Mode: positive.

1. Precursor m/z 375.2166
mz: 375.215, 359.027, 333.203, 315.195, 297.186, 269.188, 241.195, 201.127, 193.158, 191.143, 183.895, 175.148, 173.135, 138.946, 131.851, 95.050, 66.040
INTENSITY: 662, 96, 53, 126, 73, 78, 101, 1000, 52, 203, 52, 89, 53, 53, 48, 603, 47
label: C22H31O5+ (precursor), -, -, C20H27O3+, C20H25O2+, -, C18H25+, C14H17O+, C13H21O+, C13H19O+, -, C13H19+, -, -, -, C6H7O+, -
Best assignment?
Composition C22H31O5+; not identified further. Likely class: Prenol lipids. (p = 1.00). Retention 563 s.

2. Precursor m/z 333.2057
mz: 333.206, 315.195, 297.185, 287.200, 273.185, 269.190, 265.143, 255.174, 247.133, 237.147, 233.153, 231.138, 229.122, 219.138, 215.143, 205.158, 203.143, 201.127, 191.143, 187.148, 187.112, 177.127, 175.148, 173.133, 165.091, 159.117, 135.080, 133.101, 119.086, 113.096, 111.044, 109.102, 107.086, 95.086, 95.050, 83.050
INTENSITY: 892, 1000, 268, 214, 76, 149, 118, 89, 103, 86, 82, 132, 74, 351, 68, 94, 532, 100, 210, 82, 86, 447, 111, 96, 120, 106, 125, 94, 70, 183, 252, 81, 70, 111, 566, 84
label: C20H29O4+ (precursor), C20H27O3+, C20H25O2+, C19H27O2+, C18H25O2+, C19H25O+, C15H21O4+, C18H23O+, C15H19O3+, -, C15H21O2+, C15H19O2+, C15H17O2+, C14H19O2+, C15H19O+, C14H21O+, C14H19O+, C14H17O+, C13H19O+, C14H19+, C13H15O+, C12H17O+, C13H19+, C13H17+, C10H13O2+, C12H15+, C9H11O+, C10H13+, C9H11+, C7H13O+, C6H7O2+, C8H13+, C8H11+, C7H11+, C6H7O+, C5H7O+
Which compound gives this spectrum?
Composition C20H29O4+; not identified further. (p = 0.99). Retention 552 s.

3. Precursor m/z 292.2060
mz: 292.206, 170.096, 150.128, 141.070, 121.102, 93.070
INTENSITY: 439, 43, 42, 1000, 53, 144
label: C21H26N+ (precursor), C12H12N+ (piece *N(C)Cc1cccc2ccccc12), C10H16N+ (piece *N(C)CC=CC#CC(C)(C)C), C11H9+ (piece *Cc1cccc2ccccc12), C9H13+ (piece *CC=CC#CC(C)(C)C), C7H9+
What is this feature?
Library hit: Terbinafine; C21H25N; [M+H]+; CN(CC=CC#CC(C)(C)C)Cc1cccc2ccccc12. Compound class: Benzenoids > Naphthalenes. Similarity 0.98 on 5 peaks. Retention 548 s.

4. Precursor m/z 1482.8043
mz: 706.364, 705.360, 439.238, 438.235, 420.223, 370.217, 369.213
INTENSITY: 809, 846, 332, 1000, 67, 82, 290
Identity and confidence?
Unknown. Retention 561 s.

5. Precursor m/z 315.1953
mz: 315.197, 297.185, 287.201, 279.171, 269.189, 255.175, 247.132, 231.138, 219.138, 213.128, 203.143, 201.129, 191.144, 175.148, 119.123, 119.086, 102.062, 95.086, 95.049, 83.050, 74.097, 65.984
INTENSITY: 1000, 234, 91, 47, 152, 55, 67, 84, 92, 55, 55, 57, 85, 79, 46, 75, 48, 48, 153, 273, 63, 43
label: C20H27O3+ (precursor), C20H25O2+, C19H27O2+, -, -, C18H23O+, -, C15H19O2+, C14H19O2+, C15H17O+, C14H19O+, -, C13H19O+, C13H19+, -, C9H11+, -, C7H11+, C6H7O+, C5H7O+, -, -
Best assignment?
Composition C20H27O3+; not identified further. (p = 1.00). Retention 559 s.
Structure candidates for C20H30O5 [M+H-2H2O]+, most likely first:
0.13 C=CC1(C)CC(=O)C2(O)C(C)(O1)C(O)C=C1C(C)(C)CCC(O)C12C
0.87 none of these

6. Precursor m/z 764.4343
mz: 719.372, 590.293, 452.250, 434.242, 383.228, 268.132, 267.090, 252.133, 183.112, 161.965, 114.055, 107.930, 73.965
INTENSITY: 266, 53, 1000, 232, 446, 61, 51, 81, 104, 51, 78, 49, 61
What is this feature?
Unassigned. Retention 570 s.

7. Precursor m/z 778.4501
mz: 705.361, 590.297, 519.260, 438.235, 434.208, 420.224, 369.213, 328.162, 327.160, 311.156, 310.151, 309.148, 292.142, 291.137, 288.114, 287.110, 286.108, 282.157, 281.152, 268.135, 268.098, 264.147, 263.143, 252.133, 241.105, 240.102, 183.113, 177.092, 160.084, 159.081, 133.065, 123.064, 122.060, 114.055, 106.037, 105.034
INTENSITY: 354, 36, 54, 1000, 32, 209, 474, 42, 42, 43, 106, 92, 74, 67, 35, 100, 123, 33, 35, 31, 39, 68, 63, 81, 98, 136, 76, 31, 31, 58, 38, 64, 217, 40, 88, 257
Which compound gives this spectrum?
Unassigned. Retention 564 s.

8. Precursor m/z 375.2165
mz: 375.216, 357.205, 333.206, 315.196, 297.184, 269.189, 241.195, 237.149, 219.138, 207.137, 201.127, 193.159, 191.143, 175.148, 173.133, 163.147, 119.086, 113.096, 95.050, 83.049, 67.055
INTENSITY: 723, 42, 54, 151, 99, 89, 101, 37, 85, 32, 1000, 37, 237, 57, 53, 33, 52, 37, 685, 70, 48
label: C22H31O5+ (precursor), -, C20H29O4+, C20H27O3+, C20H25O2+, C19H25O+, C18H25+, -, C14H19O2+, -, C14H17O+, -, C13H19O+, C13H19+, C13H17+, -, C9H11+, -, C6H7O+, C5H7O+, C5H7+
What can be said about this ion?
Composition C22H31O5+; not identified further. Likely class: Prenol lipids. (p = 1.00). Retention 558 s.

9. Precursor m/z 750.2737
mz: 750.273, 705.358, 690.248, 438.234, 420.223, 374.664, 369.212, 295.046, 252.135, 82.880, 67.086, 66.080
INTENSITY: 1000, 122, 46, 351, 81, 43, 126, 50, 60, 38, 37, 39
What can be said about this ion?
Not annotated. Retention 548 s.

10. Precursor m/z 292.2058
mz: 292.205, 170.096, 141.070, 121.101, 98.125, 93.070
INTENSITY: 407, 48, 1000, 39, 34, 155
label: C21H26N+ (precursor), C12H12N+, C11H9+, -, -, C7H9+
What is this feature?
Composition C21H26N+; not identified further. Likely class: Naphthalenes. (p = 1.00). Retention 567 s.

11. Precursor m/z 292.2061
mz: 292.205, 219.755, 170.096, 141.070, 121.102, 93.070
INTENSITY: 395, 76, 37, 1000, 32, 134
label: C21H26N+ (precursor), -, -, C11H9+, -, C7H9+
Which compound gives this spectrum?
Composition C21H26N+; not identified further. Likely class: Naphthalenes. (p = 1.00). Retention 543 s.

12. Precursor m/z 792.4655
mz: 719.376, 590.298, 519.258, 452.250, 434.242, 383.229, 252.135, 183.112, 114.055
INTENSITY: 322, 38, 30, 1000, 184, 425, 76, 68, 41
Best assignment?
Not annotated. Retention 563 s.

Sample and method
Instrument: Q Exactive HF
Preparation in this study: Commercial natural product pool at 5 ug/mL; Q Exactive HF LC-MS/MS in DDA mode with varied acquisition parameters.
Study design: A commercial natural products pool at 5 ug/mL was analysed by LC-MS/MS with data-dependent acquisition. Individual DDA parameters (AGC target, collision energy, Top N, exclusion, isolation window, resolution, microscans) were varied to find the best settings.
Material: commercial natural products pool
Method: DDA, NCE 20
Dose: 5 ug/mL
Project: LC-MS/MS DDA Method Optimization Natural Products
